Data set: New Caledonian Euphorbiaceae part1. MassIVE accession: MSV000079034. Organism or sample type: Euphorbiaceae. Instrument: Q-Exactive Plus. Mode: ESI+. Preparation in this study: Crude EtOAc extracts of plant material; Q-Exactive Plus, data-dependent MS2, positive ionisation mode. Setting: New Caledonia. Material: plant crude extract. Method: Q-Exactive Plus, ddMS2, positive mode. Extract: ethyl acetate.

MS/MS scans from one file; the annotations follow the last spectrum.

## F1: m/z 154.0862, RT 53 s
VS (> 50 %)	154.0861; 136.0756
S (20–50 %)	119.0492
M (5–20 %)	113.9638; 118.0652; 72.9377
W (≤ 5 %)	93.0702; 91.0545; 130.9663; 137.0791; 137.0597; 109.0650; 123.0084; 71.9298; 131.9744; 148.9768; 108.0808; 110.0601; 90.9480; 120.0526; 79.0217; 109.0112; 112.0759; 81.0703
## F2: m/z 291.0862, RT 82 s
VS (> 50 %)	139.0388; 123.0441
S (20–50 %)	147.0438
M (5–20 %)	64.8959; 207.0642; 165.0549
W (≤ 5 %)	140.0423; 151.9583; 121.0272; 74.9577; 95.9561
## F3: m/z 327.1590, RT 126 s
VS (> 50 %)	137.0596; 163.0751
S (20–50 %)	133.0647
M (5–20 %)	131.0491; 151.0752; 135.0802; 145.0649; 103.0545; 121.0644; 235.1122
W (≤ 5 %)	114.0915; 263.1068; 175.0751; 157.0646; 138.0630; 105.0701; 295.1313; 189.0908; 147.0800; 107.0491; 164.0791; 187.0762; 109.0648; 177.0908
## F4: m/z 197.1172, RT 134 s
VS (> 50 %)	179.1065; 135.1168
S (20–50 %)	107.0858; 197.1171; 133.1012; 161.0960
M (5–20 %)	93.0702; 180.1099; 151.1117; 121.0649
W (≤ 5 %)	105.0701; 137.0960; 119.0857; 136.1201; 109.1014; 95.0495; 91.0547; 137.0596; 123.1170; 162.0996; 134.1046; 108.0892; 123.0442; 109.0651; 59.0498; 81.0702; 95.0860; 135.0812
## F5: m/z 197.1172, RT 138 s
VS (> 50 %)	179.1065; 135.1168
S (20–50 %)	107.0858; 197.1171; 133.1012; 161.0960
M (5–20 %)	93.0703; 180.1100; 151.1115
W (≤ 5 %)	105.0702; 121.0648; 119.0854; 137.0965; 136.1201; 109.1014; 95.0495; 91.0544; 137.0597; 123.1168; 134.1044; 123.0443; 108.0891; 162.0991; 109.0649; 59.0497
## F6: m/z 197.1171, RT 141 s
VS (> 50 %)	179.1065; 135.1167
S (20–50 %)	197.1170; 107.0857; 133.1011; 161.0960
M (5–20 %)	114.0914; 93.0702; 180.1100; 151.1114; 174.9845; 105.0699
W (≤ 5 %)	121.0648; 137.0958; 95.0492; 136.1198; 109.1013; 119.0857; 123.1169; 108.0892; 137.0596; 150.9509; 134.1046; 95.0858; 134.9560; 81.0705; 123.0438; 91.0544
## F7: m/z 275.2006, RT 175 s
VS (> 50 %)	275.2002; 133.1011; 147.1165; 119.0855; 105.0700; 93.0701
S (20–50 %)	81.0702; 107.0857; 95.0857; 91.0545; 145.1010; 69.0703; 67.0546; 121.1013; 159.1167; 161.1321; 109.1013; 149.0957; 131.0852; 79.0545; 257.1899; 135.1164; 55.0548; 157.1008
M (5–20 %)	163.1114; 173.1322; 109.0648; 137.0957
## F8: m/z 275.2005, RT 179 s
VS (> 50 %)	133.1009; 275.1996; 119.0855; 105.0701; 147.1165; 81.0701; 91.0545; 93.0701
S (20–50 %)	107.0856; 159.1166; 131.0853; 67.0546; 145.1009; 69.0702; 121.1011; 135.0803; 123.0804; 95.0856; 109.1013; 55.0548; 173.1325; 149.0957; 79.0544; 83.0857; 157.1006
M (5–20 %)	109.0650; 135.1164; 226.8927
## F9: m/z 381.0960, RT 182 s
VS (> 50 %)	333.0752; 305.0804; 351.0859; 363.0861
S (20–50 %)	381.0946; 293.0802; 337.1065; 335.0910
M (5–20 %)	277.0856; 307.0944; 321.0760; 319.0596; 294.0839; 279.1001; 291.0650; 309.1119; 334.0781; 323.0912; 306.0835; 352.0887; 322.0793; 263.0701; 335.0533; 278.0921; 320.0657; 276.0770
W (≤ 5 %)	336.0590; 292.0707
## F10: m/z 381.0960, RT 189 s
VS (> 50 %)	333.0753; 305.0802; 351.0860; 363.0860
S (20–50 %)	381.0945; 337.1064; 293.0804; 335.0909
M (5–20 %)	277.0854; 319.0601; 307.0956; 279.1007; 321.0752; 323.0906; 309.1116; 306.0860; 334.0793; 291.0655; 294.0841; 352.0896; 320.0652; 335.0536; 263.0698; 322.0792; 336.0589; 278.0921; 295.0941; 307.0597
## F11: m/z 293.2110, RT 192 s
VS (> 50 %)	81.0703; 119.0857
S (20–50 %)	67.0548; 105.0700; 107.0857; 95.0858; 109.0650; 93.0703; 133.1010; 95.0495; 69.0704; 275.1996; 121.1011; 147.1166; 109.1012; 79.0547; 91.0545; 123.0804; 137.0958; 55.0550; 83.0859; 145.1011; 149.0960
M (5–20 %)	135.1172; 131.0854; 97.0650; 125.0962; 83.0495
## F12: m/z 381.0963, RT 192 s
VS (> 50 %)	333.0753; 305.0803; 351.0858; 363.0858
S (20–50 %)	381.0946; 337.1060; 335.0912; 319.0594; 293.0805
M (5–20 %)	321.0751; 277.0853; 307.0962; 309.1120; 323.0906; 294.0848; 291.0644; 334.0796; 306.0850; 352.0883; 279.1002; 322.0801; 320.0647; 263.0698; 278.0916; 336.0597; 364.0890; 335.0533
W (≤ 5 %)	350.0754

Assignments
F1 (154.0862): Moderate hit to Octopamine, NCC(O)c1ccc(O)cc1; C8H11NO2 as [M+H]+. The formula is firmer than the structure.
Assigned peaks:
  91.0545 C7H7+ loss of CH5NO2
  118.0652 C8H8N+ loss of 2 H2O
  119.0492 C8H7O+ loss of H2O + NH3
  136.0756 C8H10NO+ loss of H2O
  154.0861 C8H12NO2+ precursor
F2 (291.0862): Putatively epicatechin (C15H14O6, [M+H]+): Oc1cc(O)c2c(c1)OC(c1ccc(O)c(O)c1)C(O)C2 Could also be 3`,4,4`,5,7-Pentahydroxyflavan (Oc1cc(O)c2c(c1)OC(c1ccc(O)c(O)c1)CC2O).
Assigned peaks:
  123.0441 C7H7O2+
  139.0388 C7H7O3+
  147.0438 C9H7O2+
  165.0549 C9H9O3+
F3 (327.1590): Putatively Secoisolariciresinol (C20H26O6, [M+H-2H2O]+): COc1cc(CC(CO)C(CO)Cc2ccc(O)c(OC)c2)ccc1O.
Assigned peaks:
  103.0545 C8H7+
  105.0701 C8H9+
  107.0491 C7H7O+ hydroxybenzyl
  109.0648 C7H9O+
  121.0644 C8H9O+
  131.0491 C9H7O+
  133.0647 C9H9O+
  135.0802 C9H11O+
  137.0596 C8H9O2+ from *Cc1ccc(O)c(OC)c1
  145.0649 C10H9O+
  147.0800 C10H11O+
  151.0752 C9H11O2+
  157.0646 C11H9O+
  163.0751 C10H11O2+
  175.0751 C11H11O2+
  177.0908 C11H13O2+
  187.0762 C12H11O2+
  189.0908 C12H13O2+
  235.1122 C17H15O+ loss of C3H8O3
  263.1068 C18H15O2+ loss of C2H8O2
F4 (197.1172): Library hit: Loliolide; C11H16O3; [M+H]+; CC1(C)CC(O)CC2(C)OC(=O)C=C12.
Assigned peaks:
  81.0702 C6H9+
  91.0547 C7H7+
  93.0702 C7H9+
  95.0495 C6H7O+
  95.0860 C7H11+
  105.0701 C8H9+ loss of C3H8O3
  107.0858 C8H11+ loss of C3H6O3
  109.0651 C7H9O+ loss of C4H8O2
  109.1014 C8H13+ loss of C3H4O3
  119.0857 C9H11+ loss of C2H6O3
  121.0649 C8H9O+ loss of C3H8O2
  123.0442 C7H7O2+ loss of C4H10O
  123.1170 C9H15+ loss of C2H2O3
  135.0812 C9H11O+ loss of C2H6O2
  135.1168 C10H15+ loss of CH2O3
  137.0596 C8H9O2+ loss of C3H8O
  137.0960 C9H13O+ loss of C2H4O2
  151.1117 C10H15O+ loss of CH2O2
  161.0960 C11H13O+ loss of 2 H2O
  179.1065 C11H15O2+ loss of H2O
  197.1171 C11H17O3+ precursor
F5 (197.1172): Putatively Loliolide (C11H16O3, [M+H]+): CC1(C)CC(O)CC2(C)OC(=O)C=C12.
Assigned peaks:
  91.0544 C7H7+
  93.0703 C7H9+
  95.0495 C6H7O+
  105.0702 C8H9+ loss of C3H8O3
  107.0858 C8H11+ loss of C3H6O3
  109.0649 C7H9O+ loss of C4H8O2
  109.1014 C8H13+ loss of C3H4O3
  119.0854 C9H11+ loss of C2H6O3
  121.0648 C8H9O+ loss of C3H8O2
  123.0443 C7H7O2+ loss of C4H10O
  123.1168 C9H15+ loss of C2H2O3
  135.1168 C10H15+ loss of CH2O3
  137.0597 C8H9O2+ loss of C3H8O
  137.0965 C9H13O+ loss of C2H4O2
  151.1115 C10H15O+ loss of CH2O2
  161.0960 C11H13O+ loss of 2 H2O
  179.1065 C11H15O2+ loss of H2O
  197.1171 C11H17O3+ precursor
F6 (197.1171): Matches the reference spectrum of Loliolide. Formula C11H16O3, ion [M+H]+, structure CC1(C)CC(O)CC2(C)OC(=O)C=C12.
Assigned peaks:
  81.0705 C6H9+
  91.0544 C7H7+
  93.0702 C7H9+
  95.0492 C6H7O+
  95.0858 C7H11+
  105.0699 C8H9+ loss of C3H8O3
  107.0857 C8H11+ loss of C3H6O3
  109.1013 C8H13+ loss of C3H4O3
  119.0857 C9H11+ loss of C2H6O3
  121.0648 C8H9O+ loss of C3H8O2
  123.0438 C7H7O2+ loss of C4H10O
  123.1169 C9H15+ loss of C2H2O3
  135.1167 C10H15+ loss of CH2O3
  137.0596 C8H9O2+ loss of C3H8O
  137.0958 C9H13O+ loss of C2H4O2
  151.1114 C10H15O+ loss of CH2O2
  161.0960 C11H13O+ loss of 2 H2O
  179.1065 C11H15O2+ loss of H2O
  197.1170 C11H17O3+ precursor
F7 (275.2006): [M+H-H2O]+ of FA 18:4;O, C18H28O3; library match, given at the level the spectrum supports.
Assigned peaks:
  55.0548 C4H7+
  67.0546 C5H7+
  69.0703 C5H9+
  79.0545 C6H7+
  81.0702 C6H9+
  91.0545 C7H7+
  93.0701 C7H9+
  95.0857 C7H11+
  105.0700 C8H9+
  107.0857 C8H11+
  109.0648 C7H9O+
  109.1013 C8H13+
  119.0855 C9H11+
  131.0852 C10H11+
  135.1164 C10H15+
  137.0957 C9H13O+
  145.1010 C11H13+
  147.1165 C11H15+
  149.0957 C10H13O+
  157.1008 C12H13+
  159.1167 C12H15+
  161.1321 C12H17+
  163.1114 C11H15O+
  173.1322 C13H17+
  257.1899 C18H25O+ loss of H2O
  275.2002 C18H27O2+ precursor
F8 (275.2005): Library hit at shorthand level: FA 18:4;O | C18H28O3 | [M+H-H2O]+.
Assigned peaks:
  55.0548 C4H7+
  67.0546 C5H7+
  69.0702 C5H9+
  79.0544 C6H7+
  81.0701 C6H9+
  83.0857 C6H11+
  91.0545 C7H7+
  93.0701 C7H9+
  95.0856 C7H11+
  105.0701 C8H9+
  107.0856 C8H11+
  109.0650 C7H9O+
  109.1013 C8H13+
  119.0855 C9H11+
  123.0804 C8H11O+
  131.0853 C10H11+
  135.0803 C9H11O+
  135.1164 C10H15+
  145.1009 C11H13+
  147.1165 C11H15+
  149.0957 C10H13O+
  157.1006 C12H13+
  159.1166 C12H15+
  173.1325 C13H17+
  275.1996 C18H27O2+ precursor
F9 (381.0960): Tentative: Diphyllin (C21H16O7, [M+H]+), COc1cc2c(O)c3c(c(-c4ccc5c(c4)OCO5)c2cc1OC)C(=O)OC3, or a close isomer.
Assigned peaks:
  263.0701 C17H11O3+
  277.0856 C18H13O3+
  291.0650 C18H11O4+ loss of C3H6O3
  293.0802 C18H13O4+ loss of C3H4O3
  305.0804 C19H13O4+ loss of C2H4O3
  309.1119 C19H17O4+ loss of C2O3
  319.0596 C19H11O5+ loss of C2H6O2
  321.0760 C19H13O5+ loss of C2H4O2
  323.0912 C19H15O5+ loss of C2H2O2
  333.0752 C20H13O5+ loss of CH4O2
  335.0910 C20H15O5+ loss of CH2O2
  337.1065 C20H17O5+ loss of CO2
  351.0859 C20H15O6+ loss of CH2O
  363.0861 C21H15O6+ loss of H2O
  381.0946 C21H17O7+ precursor
F10 (381.0960): Formula C21H16O7, ion [M+H]+. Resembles Diphyllin (COc1cc2c(O)c3c(c(-c4ccc5c(c4)OCO5)c2cc1OC)C(=O)OC3) but not peak for peak; possibly an isomer.
Assigned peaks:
  263.0698 C17H11O3+
  277.0854 C18H13O3+
  291.0655 C18H11O4+ loss of C3H6O3
  293.0804 C18H13O4+ loss of C3H4O3
  305.0802 C19H13O4+ loss of C2H4O3
  309.1116 C19H17O4+ loss of C2O3
  319.0601 C19H11O5+ loss of C2H6O2
  321.0752 C19H13O5+ loss of C2H4O2
  323.0906 C19H15O5+ loss of C2H2O2
  333.0753 C20H13O5+ loss of CH4O2
  335.0909 C20H15O5+ loss of CH2O2
  337.1064 C20H17O5+ loss of CO2
  351.0860 C20H15O6+ loss of CH2O
  363.0860 C21H15O6+ loss of H2O
  381.0945 C21H17O7+ precursor
F11 (293.2110): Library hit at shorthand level: FA 18:3;O2 | C18H30O4 | [M+H-H2O]+.
Assigned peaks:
  55.0550 C4H7+
  67.0548 C5H7+
  69.0704 C5H9+
  79.0547 C6H7+
  81.0703 C6H9+
  83.0495 C5H7O+
  83.0859 C6H11+
  91.0545 C7H7+
  93.0703 C7H9+
  95.0495 C6H7O+
  95.0858 C7H11+
  97.0650 C6H9O+
  105.0700 C8H9+
  107.0857 C8H11+
  109.0650 C7H9O+
  109.1012 C8H13+
  119.0857 C9H11+
  123.0804 C8H11O+
  125.0962 C8H13O+
  131.0854 C10H11+
  135.1172 C10H15+
  137.0958 C9H13O+
  145.1011 C11H13+
  147.1166 C11H15+
  149.0960 C10H13O+
F12 (381.0963): Formula C21H16O7, ion [M+H]+. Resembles Diphyllin (COc1cc2c(O)c3c(c(-c4ccc5c(c4)OCO5)c2cc1OC)C(=O)OC3) but not peak for peak; possibly an isomer.
Assigned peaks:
  263.0698 C17H11O3+
  277.0853 C18H13O3+
  293.0805 C18H13O4+ loss of C3H4O3
  305.0803 C19H13O4+ loss of C2H4O3
  307.0962 C19H15O4+ loss of C2H2O3
  309.1120 C19H17O4+ loss of C2O3
  319.0594 C19H11O5+ loss of C2H6O2
  321.0751 C19H13O5+ loss of C2H4O2
  323.0906 C19H15O5+ loss of C2H2O2
  333.0753 C20H13O5+ loss of CH4O2
  335.0912 C20H15O5+ loss of CH2O2
  351.0858 C20H15O6+ loss of CH2O
  363.0858 C21H15O6+ loss of H2O
  381.0946 C21H17O7+ precursor
